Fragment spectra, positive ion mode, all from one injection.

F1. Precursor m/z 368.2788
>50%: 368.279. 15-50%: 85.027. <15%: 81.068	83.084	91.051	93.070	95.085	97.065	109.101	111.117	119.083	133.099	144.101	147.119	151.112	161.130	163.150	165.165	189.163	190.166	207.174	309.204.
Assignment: acylcarnitine; CAR 14:2; C21H37NO4; [M+H]+. It comes off at 7.1 min.

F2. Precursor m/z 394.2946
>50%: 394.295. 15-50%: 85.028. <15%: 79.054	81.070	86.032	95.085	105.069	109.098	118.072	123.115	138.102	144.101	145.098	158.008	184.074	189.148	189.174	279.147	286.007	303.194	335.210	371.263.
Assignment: The ion is C23H40NO4+. Likely class: Fatty Acyls. It comes off at 7.4 min.

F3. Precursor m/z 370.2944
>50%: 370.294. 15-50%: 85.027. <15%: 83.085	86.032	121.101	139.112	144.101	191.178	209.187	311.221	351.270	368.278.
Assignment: [M+H]+ of CAR 14:1, C21H39NO4 (rule-based lipid annotation). Double-bond position and branching are not determined. It comes off at 7.5 min.

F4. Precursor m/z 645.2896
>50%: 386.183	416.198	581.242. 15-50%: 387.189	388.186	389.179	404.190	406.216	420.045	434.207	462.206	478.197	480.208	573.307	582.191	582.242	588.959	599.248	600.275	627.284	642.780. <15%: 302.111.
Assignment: Unknown. It comes off at 7.3 min.

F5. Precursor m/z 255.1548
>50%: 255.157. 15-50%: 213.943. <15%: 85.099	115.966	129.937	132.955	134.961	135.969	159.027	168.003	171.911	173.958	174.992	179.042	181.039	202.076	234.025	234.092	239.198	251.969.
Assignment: Unassigned. It comes off at 7.3 min.

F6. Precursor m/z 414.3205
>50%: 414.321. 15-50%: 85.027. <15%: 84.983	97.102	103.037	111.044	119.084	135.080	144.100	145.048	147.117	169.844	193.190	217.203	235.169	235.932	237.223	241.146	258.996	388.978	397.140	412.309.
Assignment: Fragments are those of a acylcarnitine. Mass fits CAR 16:1;O, C23H43NO5, as [M+H]+. The places of the oxygens and of any double bond are not determined. It comes off at 7.5 min.

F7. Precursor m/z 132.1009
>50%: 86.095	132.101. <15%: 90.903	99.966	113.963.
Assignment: Ion C6H14NO2+, likely [M+H]+ of C6H13NO2; structure open. Likely class: Carboxylic acids and derivatives. It comes off at 6.9 min.
Chance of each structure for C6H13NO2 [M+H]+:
  Leucine, CC(C)CC(N)C(=O)O: 0.30
  Isoleucine, CCC(C)C(N)C(=O)O: 0.06
  other: 0.64

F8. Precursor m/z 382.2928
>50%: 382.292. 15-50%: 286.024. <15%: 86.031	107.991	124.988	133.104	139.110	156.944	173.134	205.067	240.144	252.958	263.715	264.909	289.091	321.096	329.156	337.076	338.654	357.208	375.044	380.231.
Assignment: Unassigned. It comes off at 7.3 min.

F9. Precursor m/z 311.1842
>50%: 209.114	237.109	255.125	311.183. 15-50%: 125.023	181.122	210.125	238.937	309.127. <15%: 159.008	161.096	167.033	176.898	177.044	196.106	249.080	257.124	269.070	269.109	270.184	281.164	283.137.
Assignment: No annotation. It comes off at 7.0 min.

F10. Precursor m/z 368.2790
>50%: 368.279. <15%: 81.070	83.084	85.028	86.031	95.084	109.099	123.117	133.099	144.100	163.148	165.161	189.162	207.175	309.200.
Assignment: The ion is C21H38NO4+. Likely class: Fatty Acyls. It comes off at 7.1 min.

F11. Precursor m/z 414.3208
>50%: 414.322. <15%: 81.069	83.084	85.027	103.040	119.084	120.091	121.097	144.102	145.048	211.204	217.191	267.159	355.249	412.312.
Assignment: Lipid: CAR 16:1;O (C23H43NO5, [M+H]+). It comes off at 7.4 min.

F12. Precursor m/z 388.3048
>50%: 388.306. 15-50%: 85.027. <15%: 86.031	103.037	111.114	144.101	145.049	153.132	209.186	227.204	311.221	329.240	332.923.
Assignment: Lipid: CAR 14:0;O (C21H41NO5, [M+H]+). It comes off at 7.2 min.

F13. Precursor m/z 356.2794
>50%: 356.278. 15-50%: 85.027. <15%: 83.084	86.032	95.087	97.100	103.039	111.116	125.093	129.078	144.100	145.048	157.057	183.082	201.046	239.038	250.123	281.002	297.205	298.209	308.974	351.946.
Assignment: Lipid: CAR 13:1 (C20H37NO4, [M+H]+). The chain is known only by its carbons and double bonds. It comes off at 7.2 min.

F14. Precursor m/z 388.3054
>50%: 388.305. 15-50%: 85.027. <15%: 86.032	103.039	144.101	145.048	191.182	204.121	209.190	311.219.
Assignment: CAR 14:0;O, C21H41NO5, [M+H]+; acylcarnitine by its class-specific fragments. It comes off at 7.1 min.

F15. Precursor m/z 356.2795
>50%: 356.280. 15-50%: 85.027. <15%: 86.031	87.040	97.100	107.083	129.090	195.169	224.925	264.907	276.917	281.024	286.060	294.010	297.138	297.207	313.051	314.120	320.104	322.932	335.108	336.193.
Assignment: The ion is C20H38NO4+. Likely class: Fatty Acyls. It comes off at 7.1 min.

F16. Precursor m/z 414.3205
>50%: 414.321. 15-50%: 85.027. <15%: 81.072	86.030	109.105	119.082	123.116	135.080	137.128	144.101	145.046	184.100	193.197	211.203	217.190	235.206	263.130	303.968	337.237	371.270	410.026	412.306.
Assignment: CAR 16:1;O, C23H43NO5, [M+H]+; acylcarnitine by its class-specific fragments. The places of the oxygens and of any double bond are not determined. It comes off at 7.4 min.

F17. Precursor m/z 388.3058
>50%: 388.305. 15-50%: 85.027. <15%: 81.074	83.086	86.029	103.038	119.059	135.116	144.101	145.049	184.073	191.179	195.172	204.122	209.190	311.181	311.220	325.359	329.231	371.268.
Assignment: Lipid: CAR 14:0;O (C21H41NO5, [M+H]+). It comes off at 7.2 min.

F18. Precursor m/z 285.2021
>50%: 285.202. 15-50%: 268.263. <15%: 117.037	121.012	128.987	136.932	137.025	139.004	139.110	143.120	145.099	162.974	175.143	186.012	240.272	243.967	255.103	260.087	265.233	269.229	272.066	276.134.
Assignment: Unknown. It comes off at 7.4 min.

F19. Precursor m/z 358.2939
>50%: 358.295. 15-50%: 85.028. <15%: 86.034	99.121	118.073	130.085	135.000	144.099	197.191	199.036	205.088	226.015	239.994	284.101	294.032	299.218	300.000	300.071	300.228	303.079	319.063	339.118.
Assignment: [M+H]+ of CAR 13:0, C20H39NO4 (rule-based lipid annotation). It comes off at 7.5 min.

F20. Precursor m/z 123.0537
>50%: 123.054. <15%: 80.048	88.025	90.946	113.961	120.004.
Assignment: No confident match or formula. It comes off at 7.5 min.

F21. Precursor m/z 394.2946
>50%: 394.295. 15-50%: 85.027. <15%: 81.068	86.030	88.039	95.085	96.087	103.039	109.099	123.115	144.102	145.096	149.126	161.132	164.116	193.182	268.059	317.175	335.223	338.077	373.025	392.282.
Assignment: [M+H]+ of CAR 16:3, C23H39NO4 (rule-based lipid annotation). It comes off at 7.4 min.

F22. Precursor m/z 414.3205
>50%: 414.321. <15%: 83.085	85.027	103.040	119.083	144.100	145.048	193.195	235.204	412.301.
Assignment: [M+H]+ of CAR 16:1;O, C23H43NO5 (rule-based lipid annotation). The places of the oxygens and of any double bond are not determined. It comes off at 7.4 min.

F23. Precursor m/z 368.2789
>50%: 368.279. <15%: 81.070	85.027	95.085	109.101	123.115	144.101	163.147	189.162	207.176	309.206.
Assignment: [M+H]+ of CAR 14:2, C21H37NO4 (rule-based lipid annotation). It comes off at 7.2 min.

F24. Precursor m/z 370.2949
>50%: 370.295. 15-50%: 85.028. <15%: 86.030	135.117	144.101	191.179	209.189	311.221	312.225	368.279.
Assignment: Level 3: CAR 14:1 | C21H39NO4 | [M+H]+. Double-bond position and branching are not determined. It comes off at 7.5 min.

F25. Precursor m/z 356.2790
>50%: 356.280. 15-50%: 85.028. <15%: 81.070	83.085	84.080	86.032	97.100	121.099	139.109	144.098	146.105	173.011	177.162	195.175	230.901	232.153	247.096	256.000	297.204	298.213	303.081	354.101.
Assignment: The ion is C20H38NO4+. Likely class: Fatty Acyls. It comes off at 7.2 min.

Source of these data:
Organism or sample type: Mus musculus
Acquired on: Bruker impact HD (Q-TOF)
Study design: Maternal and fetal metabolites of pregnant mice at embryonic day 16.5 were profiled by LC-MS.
Time: embryonic day 16.5
Dataset: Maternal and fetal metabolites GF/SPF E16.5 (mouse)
Tags: Fetomaternal, Germ-Free, Pregnancy, Microbiome
